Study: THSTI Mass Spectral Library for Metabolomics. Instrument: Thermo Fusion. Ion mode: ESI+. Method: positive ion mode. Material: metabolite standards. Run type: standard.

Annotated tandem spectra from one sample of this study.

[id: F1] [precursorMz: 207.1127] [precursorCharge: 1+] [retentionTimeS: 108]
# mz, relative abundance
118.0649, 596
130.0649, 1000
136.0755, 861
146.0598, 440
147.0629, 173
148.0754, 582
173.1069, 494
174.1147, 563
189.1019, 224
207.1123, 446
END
The ion is C11H15N2O2+.
Assigned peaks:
  118.0649: C8H8N+ (loss of C3H7NO2)
  130.0649: C9H8N+ (loss of C2H7NO2)
  136.0755: C8H10NO+ (loss of C3H5NO)
  146.0598: C9H8NO+ (loss of C2H7NO)
  148.0754: C9H10NO+ (loss of C2H5NO)
  189.1019: C11H13N2O+ (loss of H2O)
  207.1123: C11H15N2O2+ (precursor)

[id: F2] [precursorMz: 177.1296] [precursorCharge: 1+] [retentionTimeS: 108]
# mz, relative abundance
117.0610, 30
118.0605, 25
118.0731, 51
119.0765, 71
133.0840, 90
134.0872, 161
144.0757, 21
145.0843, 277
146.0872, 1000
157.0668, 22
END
No annotation.

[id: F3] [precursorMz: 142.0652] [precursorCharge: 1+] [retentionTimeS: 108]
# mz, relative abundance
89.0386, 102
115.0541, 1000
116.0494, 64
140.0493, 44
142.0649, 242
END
The ion is C10H8N+.
Assigned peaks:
  89.0386: C7H5+ (loss of C3H3N)
  115.0541: C9H7+ (loss of HCN)
  116.0494: C8H6N+ (loss of C2H2)
  142.0649: C10H8N+ (precursor)
